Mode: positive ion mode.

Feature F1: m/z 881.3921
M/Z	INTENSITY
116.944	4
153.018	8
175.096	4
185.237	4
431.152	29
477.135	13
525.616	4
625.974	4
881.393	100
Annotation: C45H62NaO16+; most likely C45H62O16 as [M+Na]+. No structure assigned. Another ion of the same compound would help confirm this. Retention time: 7.0 min.
Annotated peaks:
m/z 175.096 C8H15O4+
m/z 431.152 C26H23O6+
m/z 477.135 C30H21O6+
m/z 881.393 precursor

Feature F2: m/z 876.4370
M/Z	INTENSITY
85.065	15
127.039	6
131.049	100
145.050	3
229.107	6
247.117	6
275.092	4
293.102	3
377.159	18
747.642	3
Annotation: C45H66NO16+; most likely C45H62O16 as [M+NH4]+. No structure assigned. Likely class: Prenol lipids. Retention time: 7.0 min.
Annotated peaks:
m/z 85.065 C5H9O+
m/z 127.039 C6H7O3+
m/z 131.049 C9H7O+
m/z 275.092 C15H15O5+

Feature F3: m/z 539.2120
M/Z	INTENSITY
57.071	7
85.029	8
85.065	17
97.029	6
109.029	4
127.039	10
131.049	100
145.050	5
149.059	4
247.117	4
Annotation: The ion is C26H35O12+. Retention time: 7.0 min.
Annotated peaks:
m/z 57.071 C4H9+
m/z 85.029 C4H5O2+
m/z 85.065 C5H9O+
m/z 97.029 C5H5O2+
m/z 127.039 C6H7O3+
m/z 131.049 C9H7O+
m/z 145.050 C6H9O4+
m/z 149.059 C9H9O2+

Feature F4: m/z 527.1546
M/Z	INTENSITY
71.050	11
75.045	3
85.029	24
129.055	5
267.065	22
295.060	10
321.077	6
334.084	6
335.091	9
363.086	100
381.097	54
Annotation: The ion is C27H27O11+. Retention time: 7.1 min.
Annotated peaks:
m/z 71.050 C4H7O+
m/z 85.029 C4H5O2+
m/z 129.055 C6H9O3+
m/z 321.077 C19H13O5+
m/z 335.091 C20H15O5+
m/z 363.086 C21H15O6+
m/z 381.097 C21H17O7+

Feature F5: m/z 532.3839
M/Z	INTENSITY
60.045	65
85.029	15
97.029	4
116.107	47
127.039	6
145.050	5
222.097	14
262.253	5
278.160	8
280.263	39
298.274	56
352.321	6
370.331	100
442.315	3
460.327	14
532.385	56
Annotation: Ion formula probably C28H54NO8+. Retention time: 7.4 min.
Annotated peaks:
m/z 60.045 C2H6NO+
m/z 85.029 C4H5O2+
m/z 97.029 C5H5O2+
m/z 116.107 C6H14NO+
m/z 127.039 C6H7O3+
m/z 145.050 C6H9O4+
m/z 222.097 C8H16NO6+
m/z 262.253 C18H32N+
m/z 278.160 C12H24NO6+
m/z 280.263 C18H34NO+
m/z 298.274 C18H36NO2+
m/z 352.321 C22H42NO2+
m/z 370.331 C22H44NO3+
m/z 460.327 C24H46NO7+ (C4H8O lost)
m/z 532.385 precursor

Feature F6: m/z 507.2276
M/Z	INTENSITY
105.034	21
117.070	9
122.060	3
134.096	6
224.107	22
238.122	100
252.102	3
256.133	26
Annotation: Neutral formula C32H30N2O4 ([M+H]+); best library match Asperphenamate, SMILES c1cccc(C(=O)NC(Cc2ccccc2)C(=O)OCC(Cc2ccccc2)NC(=O)c2ccccc2)c1. Compound class: Carboxylic acids and derivatives. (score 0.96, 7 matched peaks). Retention time: 7.8 min.
Annotated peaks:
m/z 105.034 C7H5O+ benzoyl
m/z 117.070 C9H9+
m/z 122.060 C7H8NO+
m/z 134.096 C9H12N+
m/z 224.107 C15H14NO+
m/z 256.133 C16H18NO2+

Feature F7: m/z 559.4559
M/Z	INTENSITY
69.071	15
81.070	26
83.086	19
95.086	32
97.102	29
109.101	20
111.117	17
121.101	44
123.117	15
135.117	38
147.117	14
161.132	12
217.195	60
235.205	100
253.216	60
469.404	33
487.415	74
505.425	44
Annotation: C32H63O7+; most likely C32H62O7 as [M+H]+. No structure assigned. Retention time: 8.0 min.
Annotated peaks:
m/z 69.071 C5H9+
m/z 81.070 C6H9+
m/z 83.086 C6H11+
m/z 95.086 C7H11+
m/z 97.102 C7H13+
m/z 109.101 C8H13+
m/z 111.117 C8H15+
m/z 121.101 C9H13+
m/z 123.117 C9H15+
m/z 135.117 C10H15+
m/z 147.117 C11H15+
m/z 161.132 C12H17+
m/z 217.195 C16H25+
m/z 235.205 C16H27O+
m/z 487.415 C32H55O3+ (H8O4 lost)
m/z 505.425 C32H57O4+ (3 H2O lost)
Chance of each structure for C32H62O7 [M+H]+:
O=C(O)CCCCCCCCC(O)CCCCCCOC(=O)CCCCCCCCC(O)CCCCCCO 0.17
O=C(O)CCCCCCCCC(CCCCCCO)OC(=O)CCCCCCCCC(O)CCCCCCO 0.06
other 0.77

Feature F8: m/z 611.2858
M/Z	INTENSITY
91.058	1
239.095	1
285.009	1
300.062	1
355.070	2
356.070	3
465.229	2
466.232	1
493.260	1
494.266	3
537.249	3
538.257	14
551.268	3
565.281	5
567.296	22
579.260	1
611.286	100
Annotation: C35H39N4O6+; most likely C35H38N4O6 as [M+H]+. No structure assigned. Likely class: Tetrapyrroles and derivatives. Retention time: 8.2 min.
Annotated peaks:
m/z 355.070 C16H11N4O6+
m/z 356.070 C22H12O5+•
m/z 538.257 C32H34N4O4+•
m/z 551.268 C33H35N4O4+ (C2H4O2 lost)
m/z 565.281 C34H37N4O4+ (CH2O2 lost)
m/z 567.296 C34H39N4O4+ (CO2 lost)
m/z 611.286 precursor
Chance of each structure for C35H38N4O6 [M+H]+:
CCC1c2cc3[nH]c4c(c3C)C(=O)C(C(=O)O)c4c3nc(cc4[nH]c(cc(n2)C1C)c(C(C)=O)c4C)C(C)C3CCC(=O)OC 0.13
C=Cc1c(C)c2cc3nc(c(CC(=O)O)c4[nH]c(c(C)c5nc(cc1[nH]2)C(C)=C5CC)c(C)c4C(=O)O)C(CCC(=O)O)C3C 0.07
C=Cc1c(C)c2cc3nc(c(CC(=O)OC)c4nc(cc5[nH]c(cc1[nH]2)c(C)c5CC)C(C)=C4C(=O)O)C(CCC(=O)O)C3C 0.05
C=CC1=C(C)c2cc3nc(c(CC(=O)O)c4[nH]c(cc5[nH]c(cc1n2)c(C)c5CC)c(C)c4C(=O)O)C(CCC(=O)O)C3CC 0.04
CCC1=C(C)C2=NC1=CC1=NC(=C(CC(=O)O)C3=NC(=CC4=NC(=C2)C(CC)=C4C)C(C)C3CCC(=O)OC)C(C(=O)O)=C1C (in silico) 0.03
other 0.68

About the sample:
Sample origin: Mimosa
Instrument: Orbitrap Fusion
Setting: botanical garden, adult live plants
Dataset: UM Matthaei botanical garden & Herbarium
Tags: Plant peptides
Accession: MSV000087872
